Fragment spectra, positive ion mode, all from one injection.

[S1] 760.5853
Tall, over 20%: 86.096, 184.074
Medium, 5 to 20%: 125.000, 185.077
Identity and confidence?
Lipid: PC 34:1 (C42H82NO8P, [M+H]+). Sum composition; the individual chains are not resolved. RT = 374 s.
Annotated peaks: 86.096 C5H12N+

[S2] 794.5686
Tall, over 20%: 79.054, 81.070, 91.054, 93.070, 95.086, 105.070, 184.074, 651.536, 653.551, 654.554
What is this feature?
Composition C45H81NO8P+; not identified further. Class: Glycerophospholipids. Estimated probability 1.00. RT = 375 s.
Annotated peaks: 653.551 C43H73O4+ loss of C2H8NO4P; 105.070 C8H9+; 95.086 C7H11+; 93.070 C7H9+; 91.054 C7H7+; 81.070 C6H9+; 79.054 C6H7+

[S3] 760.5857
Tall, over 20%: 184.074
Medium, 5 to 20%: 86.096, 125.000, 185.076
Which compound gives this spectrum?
[M+H]+ of PC 34:1, C42H82NO8P (rule-based lipid annotation). Only the total of carbons and double bonds is known. RT = 375 s.
Annotated peaks: 86.096 C5H12N+

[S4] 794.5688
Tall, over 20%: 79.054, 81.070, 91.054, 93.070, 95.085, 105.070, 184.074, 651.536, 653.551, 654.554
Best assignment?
Composition C45H81NO8P+; not identified further. Class: Glycerophospholipids. Estimated probability 1.00. RT = 376 s.
Annotated peaks: 653.551 C43H73O4+ loss of C2H8NO4P; 105.070 C8H9+; 95.085 C7H11+; 93.070 C7H9+; 91.054 C7H7+; 81.070 C6H9+; 79.054 C6H7+

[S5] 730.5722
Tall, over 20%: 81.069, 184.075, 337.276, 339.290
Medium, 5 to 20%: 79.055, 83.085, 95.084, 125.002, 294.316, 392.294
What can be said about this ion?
Composition C41H81NO7P+; not identified further. Class: Glycerophospholipids. Estimated probability 0.96. RT = 376 s.
Annotated peaks: 339.290 C21H39O3+; 294.316 C20H40N+; 95.084 C7H11+; 83.085 C6H11+; 81.069 C6H9+; 79.055 C6H7+

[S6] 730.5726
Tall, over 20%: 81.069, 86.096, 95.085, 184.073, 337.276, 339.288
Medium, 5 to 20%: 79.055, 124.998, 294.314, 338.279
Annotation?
Best ion formula, uncertain: C41H81NO7P+. Class: Glycerophospholipids. Estimated probability 0.75. RT = 379 s.
Annotated peaks: 339.288 C21H39O3+; 337.276 C21H37O3+; 294.314 C20H40N+; 95.085 C7H11+; 86.096 C5H12N+; 81.069 C6H9+; 79.055 C6H7+

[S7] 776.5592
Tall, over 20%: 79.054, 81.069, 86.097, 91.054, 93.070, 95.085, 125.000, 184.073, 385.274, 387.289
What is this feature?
Composition C45H79NO7P+; not identified further. Class: Glycerophospholipids. Estimated probability 0.99. RT = 385 s.
Annotated peaks: 387.289 C25H39O3+; 95.085 C7H11+; 93.070 C7H9+; 91.054 C7H7+; 86.097 C5H12N+; 81.069 C6H9+; 79.054 C6H7+

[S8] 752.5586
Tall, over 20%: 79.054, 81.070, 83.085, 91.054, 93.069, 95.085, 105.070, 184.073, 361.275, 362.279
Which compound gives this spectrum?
Composition C43H79NO7P+; not identified further. Class: Glycerophospholipids. Estimated probability 0.94. RT = 385 s.
Annotated peaks: 361.275 C23H37O3+; 105.070 C8H9+; 95.085 C7H11+; 93.069 C7H9+; 91.054 C7H7+; 83.085 C6H11+; 81.070 C6H9+; 79.054 C6H7+

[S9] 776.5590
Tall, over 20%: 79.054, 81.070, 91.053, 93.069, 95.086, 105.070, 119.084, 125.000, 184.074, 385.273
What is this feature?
Composition C45H79NO7P+; not identified further. Class: Glycerophospholipids. Estimated probability 1.00. RT = 388 s.
Annotated peaks: 119.084 C9H11+; 105.070 C8H9+; 95.086 C7H11+; 93.069 C7H9+; 91.053 C7H7+; 81.070 C6H9+; 79.054 C6H7+

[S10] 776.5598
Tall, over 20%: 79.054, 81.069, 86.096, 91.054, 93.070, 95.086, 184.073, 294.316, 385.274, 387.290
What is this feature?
Composition C45H79NO7P+; not identified further. Class: Glycerophospholipids. Estimated probability 1.00. RT = 389 s.
Annotated peaks: 387.290 C25H39O3+; 294.316 C20H40N+; 95.086 C7H11+; 93.070 C7H9+; 91.054 C7H7+; 86.096 C5H12N+; 81.069 C6H9+; 79.054 C6H7+

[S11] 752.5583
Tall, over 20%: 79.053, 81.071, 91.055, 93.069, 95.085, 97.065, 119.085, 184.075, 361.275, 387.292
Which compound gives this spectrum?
Composition C43H79NO7P+; not identified further. Class: Glycerophospholipids. Estimated probability 0.98. RT = 389 s.
Annotated peaks: 361.275 C23H37O3+; 119.085 C9H11+; 97.065 C6H9O+; 95.085 C7H11+; 93.069 C7H9+; 91.055 C7H7+; 81.071 C6H9+; 79.053 C6H7+

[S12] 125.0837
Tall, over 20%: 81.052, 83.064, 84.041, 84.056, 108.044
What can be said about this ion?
Unknown. RT = 394 s

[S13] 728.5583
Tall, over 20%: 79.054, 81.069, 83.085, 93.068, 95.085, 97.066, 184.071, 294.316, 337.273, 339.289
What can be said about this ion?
Composition C41H79NO7P+; not identified further. Class: Glycerophospholipids. Estimated probability 0.99. RT = 395 s.
Annotated peaks: 339.289 C21H39O3+; 337.273 C21H37O3+; 294.316 C20H40N+; 97.066 C6H9O+; 95.085 C7H11+; 93.068 C7H9+; 83.085 C6H11+; 81.069 C6H9+; 79.054 C6H7+

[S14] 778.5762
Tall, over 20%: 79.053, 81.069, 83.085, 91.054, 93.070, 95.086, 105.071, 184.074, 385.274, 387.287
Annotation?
Best ion formula, uncertain: C45H81NO7P+. Class: Glycerophospholipids. Estimated probability 0.89. RT = 398 s.
Annotated peaks: 387.287 C25H39O3+; 105.071 C8H9+; 95.086 C7H11+; 93.070 C7H9+; 91.054 C7H7+; 83.085 C6H11+; 81.069 C6H9+; 79.053 C6H7+

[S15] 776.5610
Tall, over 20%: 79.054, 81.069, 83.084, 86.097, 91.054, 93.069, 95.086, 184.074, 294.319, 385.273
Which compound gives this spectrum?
Composition C45H79NO7P+; not identified further. Class: Glycerophospholipids. Estimated probability 1.00. RT = 403 s.
Annotated peaks: 95.086 C7H11+; 93.069 C7H9+; 91.054 C7H7+; 86.097 C5H12N+; 83.084 C6H11+; 81.069 C6H9+; 79.054 C6H7+

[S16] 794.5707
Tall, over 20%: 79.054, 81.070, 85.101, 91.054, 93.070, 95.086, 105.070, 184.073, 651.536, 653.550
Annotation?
Composition C45H81NO8P+; not identified further. Class: Glycerophospholipids. Estimated probability 0.97. RT = 406 s.
Annotated peaks: 653.550 C43H73O4+ loss of C2H8NO4P; 105.070 C8H9+; 95.086 C7H11+; 93.070 C7H9+; 91.054 C7H7+; 85.101 C6H13+; 81.070 C6H9+; 79.054 C6H7+

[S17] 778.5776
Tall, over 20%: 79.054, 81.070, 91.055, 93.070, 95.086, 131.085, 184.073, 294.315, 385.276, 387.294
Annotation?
Composition C45H81NO7P+; not identified further. Class: Glycerophospholipids. Estimated probability 0.98. RT = 407 s.
Annotated peaks: 385.276 C25H37O3+; 294.315 C20H40N+; 131.085 C10H11+; 95.086 C7H11+; 93.070 C7H9+; 91.055 C7H7+; 81.070 C6H9+; 79.054 C6H7+

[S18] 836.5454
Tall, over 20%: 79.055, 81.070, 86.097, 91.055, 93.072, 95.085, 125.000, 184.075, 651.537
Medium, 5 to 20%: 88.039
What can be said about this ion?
phosphatidylserine; PS 40:6; C46H78NO10P; [M+H]+. RT = 411 s.
Annotated peaks: 95.085 C7H11+; 91.055 C7H7+; 88.039 C3H6NO2+; 81.070 C6H9+; 79.055 C6H7+

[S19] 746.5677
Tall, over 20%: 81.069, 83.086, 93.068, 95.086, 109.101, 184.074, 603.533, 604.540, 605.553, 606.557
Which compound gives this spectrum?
Composition C41H81NO8P+; not identified further. Class: Glycerophospholipids. Estimated probability 0.98. RT = 415 s.
Annotated peaks: 605.553 C39H73O4+ loss of C2H8NO4P; 604.540 C35H75NO4P+ loss of C6H6O4; 603.533 C39H71O4+ loss of C2H10NO4P; 109.101 C8H13+; 95.086 C7H11+; 93.068 C7H9+; 83.086 C6H11+; 81.069 C6H9+

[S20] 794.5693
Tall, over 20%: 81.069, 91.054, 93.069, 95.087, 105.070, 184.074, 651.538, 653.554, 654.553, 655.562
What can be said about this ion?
Composition C45H81NO8P+; not identified further. Class: Glycerophospholipids. Estimated probability 0.98. RT = 422 s.
Annotated peaks: 654.553 C39H77NO4P+ loss of C6H4O4; 653.554 C43H73O4+ loss of C2H8NO4P; 651.538 C43H71O4+ loss of C2H10NO4P; 105.070 C8H9+; 95.087 C7H11+; 93.069 C7H9+; 91.054 C7H7+; 81.069 C6H9+

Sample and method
MS platform: maXis
Sample: run type: blank
Data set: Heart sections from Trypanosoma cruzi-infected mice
